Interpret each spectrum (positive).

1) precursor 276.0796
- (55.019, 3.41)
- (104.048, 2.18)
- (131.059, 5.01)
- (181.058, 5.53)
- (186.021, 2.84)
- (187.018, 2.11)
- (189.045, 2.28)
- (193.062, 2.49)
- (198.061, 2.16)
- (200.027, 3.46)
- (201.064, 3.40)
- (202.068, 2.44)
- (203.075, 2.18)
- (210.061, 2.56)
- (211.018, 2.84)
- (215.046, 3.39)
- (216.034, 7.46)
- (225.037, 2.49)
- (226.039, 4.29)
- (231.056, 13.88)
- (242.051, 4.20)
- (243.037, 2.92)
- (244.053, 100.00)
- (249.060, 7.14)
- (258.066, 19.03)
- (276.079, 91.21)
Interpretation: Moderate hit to Collismycin A, COc1cc(-c2ccccn2)nc(C=NO)c1SC; C13H13N3O2S as [M+H]+. The formula is firmer than the structure. Belongs to Organoheterocyclic compounds > Pyridines and derivatives. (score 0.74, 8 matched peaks). Observed at 13.5 min.
Peak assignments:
  276.079 precursor
  258.066 C13H12N3OS+
  244.053 C12H10N3OS+
  231.056 C12H11N2OS+

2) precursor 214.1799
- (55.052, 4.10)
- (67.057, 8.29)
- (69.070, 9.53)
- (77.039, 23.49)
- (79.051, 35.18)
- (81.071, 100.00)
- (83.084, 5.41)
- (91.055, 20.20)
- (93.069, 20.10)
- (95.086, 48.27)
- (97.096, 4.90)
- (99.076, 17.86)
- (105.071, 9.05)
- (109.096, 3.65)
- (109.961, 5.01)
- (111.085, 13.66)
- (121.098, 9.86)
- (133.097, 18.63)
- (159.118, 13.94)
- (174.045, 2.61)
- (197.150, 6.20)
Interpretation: Composition C12H24NO2+; not identified further. Observed at 19.1 min.
Peak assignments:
  105.071 C8H9+
  95.086 C7H11+
  93.069 C7H9+
  91.055 C7H7+
  83.084 C6H11+
  81.071 C6H9+
  77.039 C6H5+
  69.070 C5H9+

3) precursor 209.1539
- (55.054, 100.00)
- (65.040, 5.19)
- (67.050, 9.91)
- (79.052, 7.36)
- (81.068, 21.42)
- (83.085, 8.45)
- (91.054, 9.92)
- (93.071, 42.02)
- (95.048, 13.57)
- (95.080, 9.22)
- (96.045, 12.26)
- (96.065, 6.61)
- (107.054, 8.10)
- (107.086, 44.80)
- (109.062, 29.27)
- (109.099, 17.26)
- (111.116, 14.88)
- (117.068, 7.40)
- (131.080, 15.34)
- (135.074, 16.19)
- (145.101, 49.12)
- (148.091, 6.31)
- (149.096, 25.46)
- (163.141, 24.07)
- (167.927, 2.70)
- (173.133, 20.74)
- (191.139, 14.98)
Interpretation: Composition C13H21O2+; not identified further. Observed at 18.1 min.
Peak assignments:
  173.133 C13H17+
  149.096 C10H13O+
  145.101 C11H13+
  111.116 C8H15+
  107.086 C8H11+
  95.048 C6H7O+
  93.071 C7H9+
  91.054 C7H7+
  83.085 C6H11+
  79.052 C6H7+
  65.040 C5H5+
  55.054 C4H7+

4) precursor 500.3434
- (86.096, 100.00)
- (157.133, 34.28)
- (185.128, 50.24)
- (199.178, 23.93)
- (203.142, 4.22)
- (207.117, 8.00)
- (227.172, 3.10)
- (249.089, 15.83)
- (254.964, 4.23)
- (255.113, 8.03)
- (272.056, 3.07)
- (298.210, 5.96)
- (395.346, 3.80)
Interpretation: Ion C24H46N5O6+, likely [M+H]+ of C24H45N5O6; structure open. Class: Polypeptides. Observed at 19.7 min.
Peak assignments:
  207.117 C16H15+
  203.142 C14H19O+
  185.128 C9H17N2O2+
  157.133 C8H17N2O+
  86.096 C5H12N+

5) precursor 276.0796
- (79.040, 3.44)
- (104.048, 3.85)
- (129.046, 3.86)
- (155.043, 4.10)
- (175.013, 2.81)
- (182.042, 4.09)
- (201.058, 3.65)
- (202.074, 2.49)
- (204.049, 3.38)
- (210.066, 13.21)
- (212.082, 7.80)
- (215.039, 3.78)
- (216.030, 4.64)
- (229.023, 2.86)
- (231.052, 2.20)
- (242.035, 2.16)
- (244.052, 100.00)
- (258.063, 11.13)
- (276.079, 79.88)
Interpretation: C13H13N3O2S, [M+H]+: Collismycin A or an isomer (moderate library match). COc1cc(-c2ccccn2)nc(C=NO)c1SC. Belongs to Pyridines and derivatives. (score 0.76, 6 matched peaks). Observed at 14.0 min.
Peak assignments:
  276.079 precursor
  244.052 C12H10N3OS+
  212.082 C12H10N3O+
  210.066 C12H8N3O+

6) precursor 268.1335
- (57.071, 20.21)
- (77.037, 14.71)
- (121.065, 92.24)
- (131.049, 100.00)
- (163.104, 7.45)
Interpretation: Composition C17H18NO2+; not identified further. Observed at 19.2 min.
Peak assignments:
  131.049 C9H7O+
  121.065 C8H9O+
  77.037 C6H5+
  57.071 C4H9+

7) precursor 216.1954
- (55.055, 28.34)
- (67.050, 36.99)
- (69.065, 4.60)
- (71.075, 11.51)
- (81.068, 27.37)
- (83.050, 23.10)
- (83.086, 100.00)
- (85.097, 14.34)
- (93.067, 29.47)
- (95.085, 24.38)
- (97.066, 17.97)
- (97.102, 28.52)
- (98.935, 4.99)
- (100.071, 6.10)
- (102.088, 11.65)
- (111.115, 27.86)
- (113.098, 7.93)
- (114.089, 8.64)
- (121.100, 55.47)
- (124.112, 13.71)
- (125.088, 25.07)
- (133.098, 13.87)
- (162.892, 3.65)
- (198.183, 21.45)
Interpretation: Composition C12H26NO2+; not identified further. Observed at 18.2 min.
Peak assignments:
  198.183 C12H24NO+
  121.100 C9H13+
  113.098 C7H13O+
  111.115 C8H15+
  97.102 C7H13+
  97.066 C6H9O+
  95.085 C7H11+
  83.086 C6H11+
  83.050 C5H7O+
  55.055 C4H7+

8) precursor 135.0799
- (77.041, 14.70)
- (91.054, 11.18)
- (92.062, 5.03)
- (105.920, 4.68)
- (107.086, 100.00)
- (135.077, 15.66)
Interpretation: Ion C9H11O+, likely [M+H]+ of C9H10O; structure open. Observed at 19.7 min.
Peak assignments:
  107.086 C8H11+
  91.054 C7H7+
Possible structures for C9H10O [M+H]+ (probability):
  2,4-Dimethylbenzaldehyde, Cc1ccc(C=O)c(C)c1: 30%
  3,4-Dimethylbenzaldehyde, Cc1ccc(C=O)cc1C: 6%
  3-ethylidenebicyclo[2.2.1]hept-5-en-2-one, CC=C1C(=O)C2C=CC1C2: 3%
  none of these: 61%

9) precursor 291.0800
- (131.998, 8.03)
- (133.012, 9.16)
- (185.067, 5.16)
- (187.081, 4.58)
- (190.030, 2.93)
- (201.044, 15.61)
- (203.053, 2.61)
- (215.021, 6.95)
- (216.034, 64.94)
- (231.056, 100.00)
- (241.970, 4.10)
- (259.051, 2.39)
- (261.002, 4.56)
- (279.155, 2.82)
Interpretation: Ion C14H15N2O3S+, likely [M+H]+ of C14H14N2O3S; structure open. Observed at 18.5 min.
Peak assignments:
  231.056 C12H11N2OS+
  133.012 C8H5S+

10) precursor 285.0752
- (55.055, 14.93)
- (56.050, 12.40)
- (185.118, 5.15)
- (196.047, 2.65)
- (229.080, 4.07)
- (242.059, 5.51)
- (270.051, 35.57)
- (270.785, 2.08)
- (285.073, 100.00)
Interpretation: Ion C16H13O5+, likely [M+H]+ of C16H12O5; structure open. Observed at 16.6 min.
Peak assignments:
  285.073 precursor
  55.055 C4H7+
Possible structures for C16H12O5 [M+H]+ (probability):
  biochanin A, COc1ccc(-c2coc3cc(O)cc(O)c3c2=O)cc1: 13%
  Genkwanin, COc1cc(O)c2c(=O)cc(-c3ccc(O)cc3)oc2c1: 3%
  none of these: 84%

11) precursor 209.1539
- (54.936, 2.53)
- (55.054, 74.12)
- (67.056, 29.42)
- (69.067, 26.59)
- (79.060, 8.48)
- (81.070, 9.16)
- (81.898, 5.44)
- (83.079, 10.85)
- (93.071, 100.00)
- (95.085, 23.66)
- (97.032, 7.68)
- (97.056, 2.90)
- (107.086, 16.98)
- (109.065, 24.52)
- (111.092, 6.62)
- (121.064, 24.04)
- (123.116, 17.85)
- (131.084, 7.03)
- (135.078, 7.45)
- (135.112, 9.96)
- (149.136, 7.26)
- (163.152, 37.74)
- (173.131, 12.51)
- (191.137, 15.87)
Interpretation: Composition C13H21O2+; not identified further. Observed at 19.0 min.
Peak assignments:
  173.131 C13H17+
  131.084 C10H11+
  123.116 C9H15+
  121.064 C8H9O+
  109.065 C7H9O+
  107.086 C8H11+
  95.085 C7H11+
  93.071 C7H9+
  81.070 C6H9+
  55.054 C4H7+

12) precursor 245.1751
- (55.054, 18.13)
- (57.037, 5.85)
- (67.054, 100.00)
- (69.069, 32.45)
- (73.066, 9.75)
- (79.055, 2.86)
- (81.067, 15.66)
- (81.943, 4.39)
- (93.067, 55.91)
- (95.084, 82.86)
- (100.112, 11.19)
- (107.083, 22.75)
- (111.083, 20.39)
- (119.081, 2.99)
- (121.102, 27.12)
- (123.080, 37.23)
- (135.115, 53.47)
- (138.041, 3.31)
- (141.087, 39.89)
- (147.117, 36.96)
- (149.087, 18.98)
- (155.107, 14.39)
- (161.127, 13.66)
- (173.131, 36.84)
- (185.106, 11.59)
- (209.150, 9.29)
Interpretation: Composition C13H25O4+; not identified further. Observed at 19.6 min.
Peak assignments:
  173.131 C13H17+
  155.107 C9H15O2+
  147.117 C11H15+
  135.115 C10H15+
  123.080 C8H11O+
  121.102 C9H13+
  95.084 C7H11+
  73.066 C4H9O+
  69.069 C5H9+
  67.054 C5H7+
  55.054 C4H7+
Possible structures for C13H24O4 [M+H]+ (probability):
  Trihomononactic acid, CCCC(O)C(C)C1CCC(C(C)C(=O)O)O1: 10%
  none of these: 90%

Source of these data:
Source: Streptomyces sp.
MS platform: 6530A Q-TOF LC/MS
Sample metadata: latitude and longitude as deposited: 26.59 N, 102.03 W
Title: Mexican Actinobacterial Isolates
